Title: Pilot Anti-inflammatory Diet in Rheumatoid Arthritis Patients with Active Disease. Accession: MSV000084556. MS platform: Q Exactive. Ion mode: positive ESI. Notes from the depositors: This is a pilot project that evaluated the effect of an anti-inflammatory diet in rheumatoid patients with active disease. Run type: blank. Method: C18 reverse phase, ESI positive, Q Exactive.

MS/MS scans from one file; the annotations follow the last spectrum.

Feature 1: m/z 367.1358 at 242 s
strong (>30%): 367.1362 [precursor]
medium (5-30%): 195.0624 [C8H12NaO4+] 281.0999 [C12H18NaO6+ (C4H6O2 lost)]
weak (<5%): 340.7511
Feature 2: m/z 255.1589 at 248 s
strong (>30%): 195.1380 [C12H19O2+ (C2H4O2 lost)]
medium (5-30%): 57.0707 [C4H9+] 95.0858 [C7H11+] 109.1016 [C8H13+] 125.0961 [C8H13O+] 139.0756 [C8H11O2+] 149.1326 [C11H17+] 151.1482 [C11H19+] 167.1432 [C11H19O+ (C3H4O3 lost)] 255.1581 [precursor]
weak (<5%): 69.0706 81.0707 107.0858 111.0808 123.0800 123.1170 [C9H15+] 135.0805 135.1166 151.1123 153.0917 193.1589 205.7666
Feature 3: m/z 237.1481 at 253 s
strong (>30%): 191.1432 [C13H19O+ (CH2O2 lost)] 219.1382 [C14H19O2+ (H2O lost)] 237.1474 [precursor]
medium (5-30%): 57.0706 [C4H9+] 58.9514 81.0704 [C6H9+] 107.0860 [C8H11+] 109.0652 [C7H9O+] 111.0805 [C7H11O+] 121.1015 [C9H13+] 123.0806 [C8H11O+] 137.0959 [C9H13O+] 165.1851 179.1067 [C11H15O2+ (C3H6O lost)] 193.1594 [C13H21O+ (CO2 lost)] 201.1265 213.9222
weak (<5%): 83.0489 [C5H7O+]
Feature 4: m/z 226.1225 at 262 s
strong (>30%): 91.0547 [C7H7+]
medium (5-30%): 148.0755 [C9H10NO+ (C6H6 lost)] 181.1012 [C14H13+ (CH3NO lost)] 226.1225 [precursor]
weak (<5%): 84.9604 143.9970 161.9706 162.0068
Feature 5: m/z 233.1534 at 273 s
strong (>30%): 133.1013 [C10H13+] 157.1014 [C12H13+ (C3H8O2 lost)] 173.1325 [C13H17+ (C2H4O2 lost)]
medium (5-30%): 71.0497 [C4H7O+] 85.0651 [C5H9O+] 150.9365 160.0885 171.1170 [C13H15+ (C2H6O2 lost)] 175.1121 [C12H15O+ (C3H6O lost)] 187.1480 [C14H19+ (CH2O2 lost)] 202.8597 215.1438 [C15H19O+ (H2O lost)] 233.1535 [precursor]
weak (<5%): 117.9232
Feature 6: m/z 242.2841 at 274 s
strong (>30%): 242.2843 [precursor]
medium (5-30%): 57.0707 [C4H9+] 71.0864 [C5H11+] 130.1589 [C8H20N+]
weak (<5%): 132.9689 169.0420
Feature 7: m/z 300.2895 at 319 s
strong (>30%): 240.2686 [C16H34N+ (C2H4O2 lost)]
medium (5-30%): 57.0706 [C4H9+] 69.0705 [C5H9+] 83.0862 [C6H11+] 97.1017 [C7H13+] 300.2905 [precursor]
weak (<5%): 63.0391 205.7883
Feature 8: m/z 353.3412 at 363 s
strong (>30%): 69.0706 [C5H9+] 83.0861 [C6H11+] 95.0860 [C7H11+] 97.1016 [C7H13+] 109.1015 [C8H13+] 111.1171 [C8H15+] 123.1170 [C9H15+] 137.1326 [C10H17+] 151.1481 [C11H19+] 353.3408 [precursor]
medium (5-30%): 55.0551 [C4H7+] 57.0707 [C4H9+] 71.0863 [C5H11+] 81.0704 [C6H9+] 121.1014 [C9H13+] 125.1322 [C9H17+] 127.1118 [C8H15O+] 135.1170 [C10H15+] 149.1326 [C11H17+] 165.1639 [C12H21+] 179.1797 [C13H23+] 191.1797 [C14H23+]
Feature 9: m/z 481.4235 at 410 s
strong (>30%): 69.0706 [C5H9+] 83.0860 [C6H11+] 95.0860 [C7H11+] 109.1015 [C8H13+] 123.1172 [C9H15+] 151.1482 [C11H19+]
medium (5-30%): 57.0706 [C4H9+] 59.0611 71.0862 [C5H11+] 81.0704 [C6H9+] 85.1017 [C6H13+] 97.1016 [C7H13+] 101.0598 [C5H9O2+] 107.0860 [C8H11+] 111.1172 [C8H15+] 121.1012 [C9H13+] 125.1322 [C9H17+] 135.1168 [C10H15+] 137.1326 [C10H17+] 165.1639 [C12H21+] 191.1796 [C14H23+] 463.4135 [C30H55O3+ (H2O lost)]
Feature 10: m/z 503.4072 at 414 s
strong (>30%): 89.0602 133.0860
medium (5-30%): 57.0707 [C4H9+] 71.0862 [C5H11+] 73.0291 [C3H5O2+] 73.0655 [C4H9O+] 80.0550 85.1017 [C6H13+] 87.0446 [C4H7O2+] 97.1016 [C7H13+] 102.0679 124.0808 155.0988 177.1122 199.1253 221.1383
weak (<5%): 69.0706 83.0860 [C6H11+] 90.0636 111.1171 117.0914 [C6H13O2+] 146.0934
Feature 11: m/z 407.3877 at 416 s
strong (>30%): 57.0707 [C4H9+] 69.0706 [C5H9+] 71.0862 [C5H11+] 83.0862 [C6H11+] 85.1017 [C6H13+] 95.0860 [C7H11+] 97.1017 [C7H13+] 109.1015 [C8H13+] 111.1173 [C8H15+] 123.1169 [C9H15+] 125.1328 [C9H17+]
medium (5-30%): 55.0550 [C4H7+] 81.0704 [C6H9+] 107.0857 [C8H11+] 121.1013 [C9H13+] 135.1168 [C10H15+] 137.1327 [C10H17+] 143.1070 [C8H15O2+] 149.1325 [C11H17+] 151.1483 [C11H19+] 153.1279 [C10H17O+] 155.1069 [C9H15O2+]
Feature 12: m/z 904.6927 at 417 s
strong (>30%): 89.0602 [C4H9O2+] 133.0860 [C6H13O3+]
medium (5-30%): 57.0707 [C4H9+] 71.0862 [C5H11+] 73.0655 [C4H9O+] 83.0863 [C6H11+] 85.1017 [C6H13+] 87.0446 [C4H7O2+] 97.1016 [C7H13+] 117.0912 [C6H13O2+] 177.1123 [C8H17O4+]
weak (<5%): 55.0551 69.0707 99.1175 111.1173 131.0708 175.0974 341.3413
Feature 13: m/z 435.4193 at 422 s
strong (>30%): 95.0860 [C7H11+] 109.1015 [C8H13+] 123.1170 [C9H15+] 151.1480 [C11H19+]
medium (5-30%): 55.0549 [C4H7+] 57.0706 [C4H9+] 67.0548 [C5H7+] 69.0706 [C5H9+] 71.0862 [C5H11+] 81.0705 [C6H9+] 83.0860 [C6H11+] 85.0653 [C5H9O+] 97.1016 [C7H13+] 111.1170 [C8H15+] 121.1014 [C9H13+] 127.1118 [C8H15O+] 135.1171 [C10H15+] 137.1324 [C10H17+] 149.1330 [C11H17+] 191.1801 [C14H23+]
weak (<5%): 125.1326 [C9H17+] 165.1643 [C12H21+]
Feature 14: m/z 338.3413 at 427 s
strong (>30%): 57.0707 [C4H9+] 69.0706 [C5H9+] 83.0861 [C6H11+] 97.1016 [C7H13+] 321.3153 [C22H41O+ (NH3 lost)] 338.3419 [precursor]
medium (5-30%): 55.0550 [C4H7+] 71.0863 [C5H11+] 81.0704 [C6H9+] 85.1017 [C6H13+] 93.0704 [C7H9+] 95.0860 [C7H11+] 100.0763 [C5H10NO+] 109.1013 [C8H13+] 111.0809 [C7H11O+] 111.1171 [C8H15+] 114.0916 [C6H12NO+] 121.1015 [C9H13+] 135.1168 [C10H15+] 149.1325 [C11H17+] 256.2645 303.3049 [C22H39+ (H2O + NH3 lost)]
Feature 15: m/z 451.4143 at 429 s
strong (>30%): 57.0706 [C4H9+] 69.0706 [C5H9+] 83.0861 [C6H11+] 95.0859 [C7H11+] 97.1016 [C7H13+] 101.0601 [C5H9O2+] 109.1014 [C8H13+] 111.1171 [C8H15+] 123.1169 [C9H15+] 151.1482 [C11H19+] 433.4050 [C29H53O2+ (H2O lost)]
medium (5-30%): 55.0549 [C4H7+] 71.0861 [C5H11+] 81.0705 [C6H9+] 85.0655 [C5H9O+] 85.1017 [C6H13+] 125.0962 [C8H13O+] 125.1325 [C9H17+] 135.1171 [C10H15+] 137.1324 [C10H17+] 149.1325 [C11H17+] 165.1631
Feature 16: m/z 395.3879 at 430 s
strong (>30%): 69.0706 [C5H9+] 83.0861 [C6H11+] 95.0860 [C7H11+] 97.1016 [C7H13+] 109.1015 [C8H13+] 111.1171 [C8H15+] 123.1170 [C9H15+] 137.1324 [C10H17+] 151.1481 [C11H19+]
medium (5-30%): 55.0550 [C4H7+] 57.0707 [C4H9+] 71.0862 [C5H11+] 81.0705 [C6H9+] 85.0653 [C5H9O+] 85.1017 [C6H13+] 125.1327 [C9H17+] 127.1118 [C8H15O+] 135.1169 [C10H15+] 149.1328 [C11H17+] 165.1636 [C12H21+] 191.1793 [C14H23+] 395.3878 [precursor]
Feature 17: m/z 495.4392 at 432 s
strong (>30%): 57.0706 [C4H9+] 69.0705 [C5H9+] 71.0862 [C5H11+] 83.0861 [C6H11+] 95.0858 [C7H11+] 97.1016 [C7H13+] 109.1015 [C8H13+] 111.1171 [C8H15+] 123.1170 [C9H15+] 137.0958 [C9H13O+] 155.1070 [C9H15O2+]
medium (5-30%): 81.0704 [C6H9+] 85.1016 [C6H13+] 111.0808 [C7H11O+] 121.1011 [C9H13+] 125.1328 [C9H17+] 137.1325 [C10H17+] 151.1482 [C11H19+] 163.1482 [C12H19+] 193.1586 [C13H21O+] 431.4255 [C30H55O+ (CH2O2 + H2O lost)] 459.4191 [C31H55O2+ (2 H2O lost)]
Feature 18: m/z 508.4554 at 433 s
strong (>30%): 89.0602 133.0860
medium (5-30%): 57.0706 [C4H9+] 69.0707 [C5H9+] 71.0863 [C5H11+] 73.0657 [C4H9O+] 83.0860 [C6H11+] 85.1018 [C6H13+] 109.1019 [C8H13+] 177.1120 239.1492 [C10H23O6+] 491.4299 [C28H59O6+ (NH3 lost)]
weak (<5%): 87.0450 [C4H7O2+] 91.9253 95.0860 97.1017 [C7H13+] 99.1172 111.1171 123.1172 146.9299 151.0968 [C6H15O4+] 341.3394
Feature 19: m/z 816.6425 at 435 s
strong (>30%): 89.0602 [C4H9O2+] 133.0861 [C6H13O3+]
medium (5-30%): 57.0707 [C4H9+] 69.0704 [C5H9+] 71.0859 [C5H11+] 73.0655 [C4H9O+] 81.0704 [C6H9+] 83.0861 [C6H11+] 85.1018 [C6H13+] 87.0447 [C4H7O2+] 95.0860 [C7H11+] 97.0654 [C6H9O+] 97.1014 [C7H13+] 99.0441 [C5H7O2+] 109.1014 [C8H13+] 111.1169 [C8H15+] 117.0913 [C6H13O2+] 123.0804 [C8H11O+] 177.1126 [C8H17O4+] 419.9937 619.7627
weak (<5%): 101.0597 [C5H9O2+]
Feature 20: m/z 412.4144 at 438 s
strong (>30%): 69.0706 [C5H9+] 83.0861 [C6H11+] 95.0860 [C7H11+] 97.1017 [C7H13+] 109.1016 [C8H13+] 111.1172 [C8H15+] 123.1171 [C9H15+] 151.1483 [C11H19+] 395.3885 [C26H51O2+ (NH3 lost)]
medium (5-30%): 55.0550 [C4H7+] 57.0707 [C4H9+] 67.0548 [C5H7+] 71.0862 [C5H11+] 81.0706 [C6H9+] 85.1014 [C6H13+] 125.1327 [C9H17+] 127.1120 [C8H15O+] 137.1327 [C10H17+] 149.1326 [C11H17+] 165.1637 [C12H21+] 179.1789 [C13H23+] 191.1796 [C14H23+]

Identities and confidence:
1 (367.1358): Composition C16H24NaO8+; not identified further. Confidence 0.99.
2 (255.1589): Ion C14H23O4+, likely [M+H]+ of C14H22O4; structure open.
3 (237.1481): Ion C14H21O3+, likely [M+H]+ of C14H20O3; structure open.
4 (226.1225): Composition C15H16NO+; not identified further. Confidence 1.00.
5 (233.1534): Composition C15H21O2+; not identified further.
6 (242.2841): Composition C16H36N+; not identified further.
7 (300.2895): Ion C18H38NO2+, likely [M+H]+ of C18H37NO2; structure open. Confidence 0.95.
8 (353.3412): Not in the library, but it fragments like FA 22:1 offset by +14.0157 = +CH2. Likely C23H44O2, observed as [M+H]+. Likely change: one more CH2 (methylated form or homolog).
9 (481.4235): Composition C30H57O4+; not identified further. Confidence 0.97.
10 (503.4072): Composition C30H56NaO4+; not identified further. This ion alone may not settle the call. Confidence 0.91.
11 (407.3877): Composition C27H51O2+; not identified further. Confidence 0.96.
12 (904.6927): Ion C46H98NO15+, likely [M+NH4]+ of C46H94O15; structure open. Class: Organooxygen compounds. Confidence 0.94.
Ranked candidates for C46H94O15 [M+NH4]+: CCCCCCCCCCCCCCCCCCOCCOCCOCCOCCOCCOCCOCCOCCOCCOCCOCCOCCOCCOCCO: 0.49; other: 0.51
13 (435.4193): Composition C29H55O2+; not identified further.
14 (338.3413): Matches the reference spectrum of FA 22:1 amide: C22H43NO, ion [M+H]+.
15 (451.4143): Composition C29H55O3+; not identified further. Confidence 0.92.
16 (395.3879): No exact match. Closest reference: FA 22:1 ([M+H]+ 339.3258), shifted by +56.0626 (+C4H8). That gives C26H50O2 ([M+H]+). Suggests C4H8 more (longer chain). The scaffold is a hypothesis.
17 (495.4392): Formula only (level 4): C31H58O4, [M+H]+.
18 (508.4554): Ion C28H62NO6+, likely [M+NH4]+ of C28H58O6; structure open. Confidence 0.92.
Ranked candidates for C28H58O6 [M+NH4]+: 2-[2-[2-[2-(2-octadecoxyethoxy)ethoxy]ethoxy]ethoxy]ethanol, CCCCCCCCCCCCCCCCCCOCCOCCOCCOCCOCCO: 0.49; other: 0.51
19 (816.6425): Ion C42H90NO13+, likely [M+NH4]+ of C42H86O13; structure open. Class: Organooxygen compounds.
Ranked candidates for C42H86O13 [M+NH4]+: CCCCCCCCCCCCCCCCCCOCCOCCOCCOCCOCCOCCOCCOCCOCCOCCOCCOCCO: 0.49; other: 0.51
20 (412.4144): Ion C26H54NO2+, likely [M+NH4]+ of C26H50O2; structure open.
